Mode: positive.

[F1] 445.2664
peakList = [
    (84.0450,723,"C4H6NO+"),
    (84.0813,668,"C5H10N+"),
    (86.0970,10000,"C5H12N+"),
    (102.0554,1246,"C4H8NO2+"),
    (116.0709,770,"C5H10NO2+"),
    (129.1024,695,"C6H13N2O+"),
    (143.1179,1158,"C7H15N2O+"),
    (157.1335,693,"C8H17N2O+"),
    (162.0760,2539,"C6H12NO4+"),
    (169.0971,2261,"C8H13N2O2+"),
    (171.1127,1635,"C8H15N2O2+"),
    (176.0918,648,"C7H14NO4+"),
    (183.1128,965,"C9H15N2O2+"),
    (185.1647,716,"C10H21N2O+"),
    (201.1234,2233,"C9H17N2O3+"),
    (203.1389,559,"C9H19N2O3+"),
    (213.1597,589,"C11H21N2O2+"),
    (215.1390,2202,"C10H19N2O3+"),
    (217.1545,1353,"C10H21N2O3+"),
    (229.1182,3145,"C10H17N2O4+"),
    (243.1337,1415,"C11H19N2O4+"),
    (275.1599,985,"C12H23N2O5+")
]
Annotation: Likely formula C20H36N4O7 ([M+H]+, ion C20H37N4O7+). Confidence 0.90. tR 253 s.

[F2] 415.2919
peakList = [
    (84.0449,797,"C4H6NO+"),
    (84.0813,783,"C5H10N+"),
    (86.0969,10000,"C5H12N+"),
    (102.0553,372),
    (104.0709,495,"C4H10NO2+"),
    (110.0715,463,"C5H8N3+"),
    (116.0708,782,"C5H10NO2+"),
    (120.0809,496),
    (129.1023,779,"C6H13N2O+"),
    (132.1019,331),
    (143.1178,334),
    (171.1491,1497,"C9H19N2O+"),
    (185.1648,3118,"C10H21N2O+"),
    (189.1231,1116,"C8H17N2O3+"),
    (199.1440,1290,"C10H19N2O2+"),
    (199.1803,1481,"C11H23N2O+"),
    (203.1389,1826,"C9H19N2O3+"),
    (213.1596,2537,"C11H21N2O2+"),
    (217.1545,1361,"C10H21N2O3+"),
    (227.1752,1138,"C12H23N2O2+")
]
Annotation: Likely formula C20H38N4O5 ([M+H]+, ion C20H39N4O5+). Confidence 0.96. tR 253 s.

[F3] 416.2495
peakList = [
    (84.0449,807),
    (84.0813,969),
    (86.0969,3779),
    (87.1002,501),
    (89.0602,3125,"C4H9O2+"),
    (102.0553,462),
    (110.0716,536),
    (116.0709,862),
    (117.0548,10000,"C5H9O3+"),
    (120.0809,662),
    (129.1023,875),
    (133.0859,2214,"C6H13O3+"),
    (161.0807,995,"C7H13O4+"),
    (177.1122,516,"C8H17O4+"),
    (185.1647,741),
    (186.1683,619),
    (203.1389,485),
    (204.1425,415),
    (213.1595,591),
    (214.1630,642),
    (215.1388,345),
    (399.2221,646,"C17H35O10+")
]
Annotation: Ion formula C17H38NO10+; adduct and structure open. Likely class: Carboxylic acids and derivatives. Confidence 0.98. tR 257 s.

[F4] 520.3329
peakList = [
    (84.0450,1752),
    (84.0814,2717),
    (86.0970,6460),
    (87.0446,941,"C4H7O2+"),
    (89.0602,10000,"C4H9O2+"),
    (102.0554,1049),
    (104.0533,698),
    (110.0716,1603),
    (116.0709,1771),
    (120.0810,1909),
    (129.1024,2651),
    (133.0860,6787,"C6H13O3+"),
    (136.0758,1222),
    (143.1179,681),
    (144.0656,590),
    (173.1285,490),
    (177.1124,1763,"C8H17O4+"),
    (201.1233,579),
    (211.1441,2712),
    (215.1390,670),
    (263.1393,501),
    (503.3063,834,"C22H47O12+")
]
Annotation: Ion formula C22H50NO12+; adduct and structure open. Likely class: Organooxygen compounds. Confidence 1.00. tR 257 s.

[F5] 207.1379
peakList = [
    (83.0497,262,"C5H7O+"),
    (93.0703,352,"C7H9+"),
    (97.0652,218,"C6H9O+"),
    (105.0702,525,"C8H9+"),
    (107.0858,296,"C8H11+"),
    (119.0857,786,"C9H11+"),
    (121.1014,576,"C9H13+"),
    (133.1012,223,"C10H13+"),
    (143.0855,491,"C11H11+"),
    (145.1012,532,"C11H13+"),
    (147.0804,447,"C10H11O+"),
    (147.1167,420,"C11H15+"),
    (149.0961,196,"C10H13O+"),
    (156.0933,324,"C12H12+•"),
    (159.1167,233,"C12H15+"),
    (161.0961,212,"C11H13O+"),
    (161.1324,429,"C12H17+"),
    (163.1116,2130,"C11H15O+"),
    (171.1167,351,"C13H15+"),
    (177.1273,269,"C12H17O+"),
    (189.1273,1152,"C13H17O+"),
    (207.1378,10000,"precursor")
]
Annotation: Ion formula C13H19O2+; adduct and structure open. Confidence 1.00. tR 259 s.

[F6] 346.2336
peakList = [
    (84.0450,445,"C4H6NO+"),
    (84.0814,335),
    (86.0970,3167,"C5H12N+"),
    (101.0714,1224,"C4H9N2O+"),
    (120.0810,530),
    (128.1071,1698,"C7H14NO+"),
    (129.1024,622,"C6H13N2O+"),
    (146.1176,4504,"C7H16NO2+"),
    (155.1178,311),
    (173.1285,10000,"C8H17N2O2+"),
    (187.1441,1081,"C9H19N2O2+"),
    (201.1234,3091,"C9H17N2O3+"),
    (215.1390,334),
    (247.1652,1008,"C11H23N2O4+")
]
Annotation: Likely formula C16H31N3O5 ([M+H]+, ion C16H32N3O5+). Confidence 0.95. tR 260 s.

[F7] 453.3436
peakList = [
    (86.0969,266),
    (96.0812,1599,"C6H10N+"),
    (113.1076,909,"C6H13N2+"),
    (114.0916,4104,"C6H12NO+"),
    (208.1808,323,"C12H22N3+"),
    (209.1647,4902,"C12H21N2O+"),
    (226.1912,1400,"C12H24N3O+"),
    (227.1752,690,"C12H23N2O2+"),
    (228.1592,1234,"C12H22NO3+"),
    (321.2645,287),
    (322.2486,4253,"C18H32N3O2+"),
    (339.2750,421,"C18H35N4O2+"),
    (340.2593,656,"C18H34N3O3+"),
    (435.3328,7383,"C24H43N4O3+"),
    (453.3432,10000,"precursor")
]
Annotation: Ion formula C24H45N4O4+; adduct and structure open. Likely class: Lactams. Confidence 0.99. tR 260 s.

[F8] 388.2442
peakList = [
    (84.0449,671,"C4H6NO+"),
    (84.0813,337),
    (86.0969,10000,"C5H12N+"),
    (98.0604,585,"C5H8NO+"),
    (102.0553,1903,"C4H8NO2+"),
    (116.0708,917,"C5H10NO2+"),
    (120.0809,616),
    (129.1023,379),
    (132.1019,572,"C6H14NO2+"),
    (143.1178,327),
    (146.1175,409,"C7H16NO2+"),
    (162.0760,3296,"C6H12NO4+"),
    (184.1331,426,"C10H18NO2+"),
    (197.1285,784,"C10H17N2O2+"),
    (199.1803,4343,"C11H23N2O+"),
    (211.1439,2322,"C11H19N2O2+"),
    (227.1752,1118,"C12H23N2O2+"),
    (229.1545,1895,"C11H21N2O3+"),
    (239.1388,871,"C12H19N2O3+"),
    (257.1492,540,"C12H21N2O4+"),
    (275.1596,378)
]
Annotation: Likely formula C18H33N3O6 ([M+H]+, ion C18H34N3O6+). Confidence 1.00. tR 267 s.

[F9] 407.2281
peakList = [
    (83.0609,1311,"C4H7N2+"),
    (84.0449,1829,"C4H6NO+"),
    (84.0813,1432,"C5H10N+"),
    (86.0970,6846,"C5H12N+"),
    (116.0709,829,"C5H10NO2+"),
    (117.1025,1971,"C5H13N2O+"),
    (120.0810,10000),
    (129.1023,1566,"C6H13N2O+"),
    (130.0863,1219,"C6H12NO2+"),
    (138.0914,897,"C8H12NO+"),
    (143.1179,850,"C7H15N2O+"),
    (155.1178,826,"C8H15N2O+"),
    (157.1335,924,"C8H17N2O+"),
    (180.1019,6206,"C10H14NO2+"),
    (182.1288,5273,"C9H16N3O+"),
    (183.1128,4473,"C9H15N2O2+"),
    (183.1484,768),
    (200.1393,3301,"C9H18N3O2+"),
    (210.1236,2168,"C10H16N3O2+"),
    (211.1077,1671,"C10H15N2O3+"),
    (228.1342,2993,"C10H18N3O3+"),
    (389.2181,1121,"C20H29N4O4+")
]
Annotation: Likely formula C20H30N4O5 ([M+H]+, ion C20H31N4O5+). Confidence 0.99. tR 267 s.
Structure candidates for C20H30N4O5 [M+H]+, most likely first: 16% COC(=O)C(Cc1ccccc1)NC(=O)C(NC(=O)C(N)CCC(N)=O)C(C)C (in silico) | 84% none of these

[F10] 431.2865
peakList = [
    (84.0449,753,"C4H6NO+"),
    (84.0813,836,"C5H10N+"),
    (86.0969,10000,"C5H12N+"),
    (101.0713,591,"C4H9N2O+"),
    (102.0553,472,"C4H8NO2+"),
    (104.0709,439,"C4H10NO2+"),
    (116.0708,917,"C5H10NO2+"),
    (120.0809,779),
    (127.0866,482,"C6H11N2O+"),
    (129.1023,739,"C6H13N2O+"),
    (143.1178,485,"C7H15N2O+"),
    (146.1175,728,"C7H16NO2+"),
    (155.0814,1400,"C7H11N2O2+"),
    (159.1127,567,"C7H15N2O2+"),
    (173.1284,547,"C8H17N2O2+"),
    (185.1648,458,"C10H21N2O+"),
    (187.1081,967,"C8H15N2O3+"),
    (187.1440,4961,"C9H19N2O2+"),
    (201.1233,642,"C9H17N2O3+"),
    (215.1054,617),
    (215.1388,3621,"C10H19N2O3+"),
    (217.1545,2593,"C10H21N2O3+")
]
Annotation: Ion formula C20H39N4O6+; adduct and structure open. This ion alone may not settle the call. Confidence 0.91. tR 269 s.

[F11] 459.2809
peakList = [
    (84.0449,1669,"C4H6NO+"),
    (84.0813,1000,"C5H10N+"),
    (86.0969,10000,"C5H12N+"),
    (102.0553,825,"C4H8NO2+"),
    (116.0709,2494,"C5H10NO2+"),
    (120.0809,803),
    (129.1023,971,"C6H13N2O+"),
    (144.0655,1235,"C6H10NO3+"),
    (157.1335,906,"C8H17N2O+"),
    (164.0739,887),
    (169.1335,1941,"C9H17N2O+"),
    (173.1284,1067,"C8H17N2O2+"),
    (176.0917,2142,"C7H14NO4+"),
    (185.1285,773,"C9H17N2O2+"),
    (187.1077,676,"C8H15N2O3+"),
    (197.1284,2164,"C10H17N2O2+"),
    (201.1234,1301,"C9H17N2O3+"),
    (203.1389,790,"C9H19N2O3+"),
    (211.1441,995,"C11H19N2O2+"),
    (215.1027,721,"C9H15N2O4+"),
    (229.1546,2047,"C11H21N2O3+"),
    (257.1494,1159,"C12H21N2O4+")
]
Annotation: Likely formula C21H38N4O7 ([M+H]+, ion C21H39N4O7+). Confidence 0.90. tR 274 s.

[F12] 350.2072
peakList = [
    (84.0813,462,"C5H10N+"),
    (86.0969,9102,"C5H12N+"),
    (120.0809,8667),
    (129.1022,392),
    (143.1178,2607,"C7H15N2O+"),
    (157.1334,10000,"C8H17N2O+"),
    (166.0861,1960,"C9H12NO2+"),
    (171.1127,1226,"C8H15N2O2+"),
    (180.1017,7642,"C10H14NO2+"),
    (185.1283,2444,"C9H17N2O2+"),
    (191.1179,644,"C11H15N2O+"),
    (251.1386,1232,"C13H19N2O3+"),
    (279.1698,340)
]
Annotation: Likely formula C18H27N3O4 ([M+H]+, ion C18H28N3O4+). Confidence 0.99. tR 274 s.

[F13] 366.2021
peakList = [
    (84.0449,358),
    (84.0813,461,"C5H10N+"),
    (86.0969,1450,"C5H12N+"),
    (87.0557,984,"C3H7N2O+"),
    (114.0915,1067,"C6H12NO+"),
    (116.0708,306),
    (120.0809,8857),
    (121.0648,340),
    (129.1022,392),
    (159.1127,10000,"C7H15N2O2+"),
    (163.0752,404,"C10H11O2+"),
    (180.1017,9419,"C10H14NO2+"),
    (187.1075,1547,"C8H15N2O3+"),
    (207.1126,784,"C11H15N2O2+")
]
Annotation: Likely formula C18H27N3O5 ([M+H]+, ion C18H28N3O5+). Likely class: Polypeptides. Confidence 1.00. tR 275 s.

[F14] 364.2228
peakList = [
    (84.0813,376),
    (86.0969,5933,"C5H12N+"),
    (104.0709,531,"C4H10NO2+"),
    (120.0809,10000),
    (129.1023,380),
    (146.1175,601,"C7H16NO2+"),
    (217.1545,693,"C10H21N2O3+"),
    (233.1650,5820,"C14H21N2O+"),
    (261.1595,1411,"C15H21N2O2+")
]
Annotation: Likely formula C19H29N3O4 ([M+H]+, ion C19H30N3O4+). Confidence 0.97. tR 275 s.

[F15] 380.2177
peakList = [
    (84.0449,954,"C4H6NO+"),
    (84.0813,728,"C5H10N+"),
    (86.0969,3987,"C5H12N+"),
    (101.0713,1364,"C4H9N2O+"),
    (102.0553,510,"C4H8NO2+"),
    (116.0708,641,"C5H10NO2+"),
    (120.0809,6655),
    (128.1070,1846,"C7H14NO+"),
    (129.1023,1093,"C6H13N2O+"),
    (132.1019,337),
    (136.0757,1294,"C8H10NO+"),
    (146.1174,971,"C7H16NO2+"),
    (155.1178,342),
    (163.0752,305),
    (173.1284,10000,"C8H17N2O2+"),
    (180.1017,8335,"C10H14NO2+"),
    (201.1232,2578,"C9H17N2O3+"),
    (207.1127,730,"C11H15N2O2+"),
    (221.1282,461,"C12H17N2O2+"),
    (281.1492,861,"C14H21N2O4+")
]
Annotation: Likely formula C19H29N3O5 ([M+H]+, ion C19H30N3O5+). Likely class: Polypeptides. Confidence 0.98. tR 277 s.

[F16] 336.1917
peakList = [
    (86.0969,441,"C5H12N+"),
    (120.0809,10000),
    (121.0649,358),
    (129.1022,6177,"C6H13N2O+"),
    (132.1019,340),
    (157.0970,753,"C7H13N2O2+"),
    (163.0752,428,"C10H11O2+"),
    (177.1021,414,"C10H13N2O+"),
    (180.1017,9072,"C10H14NO2+")
]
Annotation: Likely formula C17H25N3O4 ([M+H]+, ion C17H26N3O4+). Likely class: Carboxylic acids and derivatives. Confidence 0.99. tR 278 s.

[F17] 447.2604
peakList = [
    (84.0449,738,"C4H6NO+"),
    (84.0813,1082,"C5H10N+"),
    (86.0969,10000,"C5H12N+"),
    (98.0604,928,"C5H8NO+"),
    (116.0708,822,"C5H10NO2+"),
    (120.0810,2900),
    (129.1023,1071,"C6H13N2O+"),
    (141.1022,6758,"C7H13N2O+"),
    (164.0738,595),
    (166.0862,2152,"C9H12NO2+"),
    (169.0971,8232,"C8H13N2O2+"),
    (183.1492,4902,"C10H19N2O+"),
    (187.1075,556,"C8H15N2O3+"),
    (199.1804,1704,"C11H23N2O+"),
    (211.1440,4751,"C11H19N2O2+"),
    (215.1389,548,"C10H19N2O3+"),
    (217.1355,617),
    (221.0952,655),
    (237.1232,2183,"C12H17N2O3+"),
    (282.1810,1898,"C14H24N3O3+"),
    (334.1760,6191,"C17H24N3O4+"),
    (447.2604,3950,"precursor")
]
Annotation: Likely formula C23H34N4O5 ([M+H]+, ion C23H35N4O5+). Likely class: Polypeptides. Confidence 0.96. tR 279 s.
Structure candidates for C23H34N4O5 [M+H]+, most likely first: 6% CC(C)CC(N)C(=O)N1CCCC1C(=O)NC(C)C(=O)NC(Cc1ccccc1)C(=O)O (in silico) | 4% CCC(C)C(N)C(=O)N1CCCC1C(=O)NC(C)C(=O)NC(Cc1ccccc1)C(=O)O (in silico) | 90% none of these

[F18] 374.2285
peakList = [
    (84.0449,377),
    (84.0813,542,"C5H10N+"),
    (86.0969,6211,"C5H12N+"),
    (102.0553,2244,"C4H8NO2+"),
    (120.0809,1153),
    (124.0758,800,"C7H10NO+"),
    (129.1023,613,"C6H13N2O+"),
    (130.0863,708,"C6H12NO2+"),
    (132.1019,720,"C6H14NO2+"),
    (141.1022,911,"C7H13N2O+"),
    (146.1175,5933,"C7H16NO2+"),
    (156.1018,1007,"C8H14NO2+"),
    (166.0861,587,"C9H12NO2+"),
    (169.0971,10000,"C8H13N2O2+"),
    (170.1174,933,"C9H16NO2+"),
    (183.1127,1034,"C9H15N2O2+"),
    (201.1233,5952,"C9H17N2O3+"),
    (215.1389,5889,"C10H19N2O3+"),
    (226.1070,687,"C11H16NO4+"),
    (229.1181,4668,"C10H17N2O4+"),
    (243.1338,1770,"C11H19N2O4+"),
    (275.1599,2893,"C12H23N2O5+")
]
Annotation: Likely formula C17H31N3O6 ([M+H]+, ion C17H32N3O6+). Confidence 0.97. tR 280 s.

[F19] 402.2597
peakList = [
    (84.0450,1576,"C4H6NO+"),
    (84.0813,400,"C5H10N+"),
    (86.0970,10000,"C5H12N+"),
    (102.0553,333),
    (116.0709,2305,"C5H10NO2+"),
    (120.0809,332),
    (129.1024,477,"C6H13N2O+"),
    (144.0655,3618,"C6H10NO3+"),
    (158.0811,908,"C7H12NO3+"),
    (159.0652,657,"C7H11O4+"),
    (176.0917,8970,"C7H14NO4+"),
    (199.1804,4202,"C11H23N2O+"),
    (227.1753,899,"C12H23N2O2+"),
    (289.1756,840,"C13H25N2O5+")
]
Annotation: Likely formula C19H35N3O6 ([M+H]+, ion C19H36N3O6+). Likely class: Polypeptides. Confidence 0.99. tR 281 s.

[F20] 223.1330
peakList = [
    (83.0497,214,"C5H7O+"),
    (85.0290,3037,"C4H5O2+"),
    (93.0703,813,"C7H9+"),
    (95.0860,207,"C7H11+"),
    (105.0702,277,"C8H9+"),
    (107.0858,514,"C8H11+"),
    (109.1014,285,"C8H13+"),
    (119.0857,771,"C9H11+"),
    (121.0650,178,"C8H9O+"),
    (121.1013,2142,"C9H13+"),
    (137.0961,258,"C9H13O+"),
    (145.1011,453,"C11H13+"),
    (147.0804,361,"C10H11O+"),
    (159.1168,243,"C12H15+"),
    (163.1117,894,"C11H15O+"),
    (165.0909,404,"C10H13O2+"),
    (179.1065,441,"C11H15O2+"),
    (181.1223,284,"C11H17O2+"),
    (187.1117,212,"C13H15O+"),
    (193.1222,194,"C12H17O2+"),
    (205.1222,1130,"C13H17O2+"),
    (223.1326,10000,"precursor")
]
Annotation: Likely formula C13H18O3 ([M+H]+, ion C13H19O3+). Confidence 0.84. tR 285 s.

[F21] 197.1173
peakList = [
    (91.0547,464,"C7H7+"),
    (93.0703,1301,"C7H9+"),
    (95.0495,419,"C6H7O+"),
    (99.0444,323,"C5H7O2+"),
    (105.0702,724,"C8H9+"),
    (107.0858,3657,"C8H11+"),
    (109.1014,426,"C8H13+"),
    (119.0857,569,"C9H11+"),
    (121.0649,467,"C8H9O+"),
    (133.1012,3833,"C10H13+"),
    (135.1168,5942,"C10H15+"),
    (137.0960,521,"C9H13O+"),
    (151.1116,696,"C10H15O+"),
    (161.0960,3115,"C11H13O+"),
    (179.1065,10000,"C11H15O2+"),
    (197.1170,9512,"precursor")
]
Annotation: Loliolide, C11H16O3, [M+H]+, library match (level 2). SMILES CC1(C)CC(O)CC2(C)OC(=O)C=C12. tR 289 s.

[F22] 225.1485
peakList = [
    (81.0704,522,"C6H9+"),
    (85.0289,10000,"C4H5O2+"),
    (107.0858,378),
    (109.0651,347),
    (109.1015,579,"C8H13+"),
    (119.0858,312),
    (121.1014,424,"C9H13+"),
    (123.1170,5527,"C9H15+"),
    (125.0598,3828,"C7H9O2+"),
    (139.0753,661,"C8H11O2+"),
    (147.1167,325),
    (149.0961,895,"C10H13O+"),
    (151.0753,499,"C9H11O2+"),
    (167.1066,376),
    (171.1167,344),
    (189.1273,656,"C13H17O+"),
    (207.1379,2330,"C13H19O2+"),
    (225.1484,9497,"precursor")
]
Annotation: Ion formula C13H21O3+; adduct and structure open. Confidence 1.00. tR 291 s.

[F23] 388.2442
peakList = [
    (84.0450,1887,"C4H6NO+"),
    (84.0814,1067,"C5H10N+"),
    (86.0970,10000,"C5H12N+"),
    (87.1003,1464),
    (116.0709,2927,"C5H10NO2+"),
    (120.0810,898),
    (129.0660,1079,"C5H9N2O2+"),
    (132.1020,1219,"C6H14NO2+"),
    (146.1176,3623,"C7H16NO2+"),
    (147.1212,1278),
    (152.1070,854,"C9H14NO+"),
    (184.1333,993,"C10H18NO2+"),
    (196.1445,1458,"C10H18N3O+"),
    (197.1285,3264,"C10H17N2O2+"),
    (197.1477,1669),
    (198.1320,1022),
    (211.1441,2256,"C11H19N2O2+"),
    (215.1390,1913,"C10H19N2O3+"),
    (229.1547,5698,"C11H21N2O3+"),
    (239.1389,887,"C12H19N2O3+"),
    (257.1493,2690,"C12H21N2O4+"),
    (370.2541,1027)
]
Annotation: Likely formula C18H33N3O6 ([M+H]+, ion C18H34N3O6+). Confidence 0.96. tR 292 s.

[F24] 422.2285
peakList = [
    (84.0450,993,"C4H6NO+"),
    (84.0814,732,"C5H10N+"),
    (86.0970,9375,"C5H12N+"),
    (98.0605,927,"C5H8NO+"),
    (102.0554,2061,"C4H8NO2+"),
    (116.0709,1458,"C5H10NO2+"),
    (120.0810,10000),
    (129.1024,717,"C6H13N2O+"),
    (132.1020,457,"C6H14NO2+"),
    (162.0761,2896,"C6H12NO4+"),
    (166.0863,482,"C9H12NO2+"),
    (184.1333,397),
    (186.0914,601,"C12H12NO+"),
    (197.1286,580,"C10H17N2O2+"),
    (211.1441,2006,"C11H19N2O2+"),
    (229.1546,1532,"C11H21N2O3+"),
    (233.1648,5161,"C14H21N2O+"),
    (239.1388,750,"C12H19N2O3+"),
    (245.1285,1201,"C14H17N2O2+"),
    (261.1597,836,"C15H21N2O2+"),
    (263.1390,1002,"C14H19N2O3+"),
    (273.1232,466,"C15H17N2O3+")
]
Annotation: Likely formula C21H31N3O6 ([M+H]+, ion C21H32N3O6+). Confidence 0.98. tR 292 s.

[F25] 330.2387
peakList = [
    (86.0970,10000,"C5H12N+"),
    (146.1176,5068,"C7H16NO2+"),
    (157.1335,8965,"C8H17N2O+"),
    (185.1285,2073,"C9H17N2O2+")
]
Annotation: Likely formula C16H31N3O4 ([M+H]+, ion C16H32N3O4+). Confidence 0.99. tR 294 s.

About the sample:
Study organism: Lingulodinium
Instrument: Q Exactive
Material: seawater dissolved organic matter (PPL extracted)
Method: positive mode
Setting: coastal pier, red tide bloom
Dataset: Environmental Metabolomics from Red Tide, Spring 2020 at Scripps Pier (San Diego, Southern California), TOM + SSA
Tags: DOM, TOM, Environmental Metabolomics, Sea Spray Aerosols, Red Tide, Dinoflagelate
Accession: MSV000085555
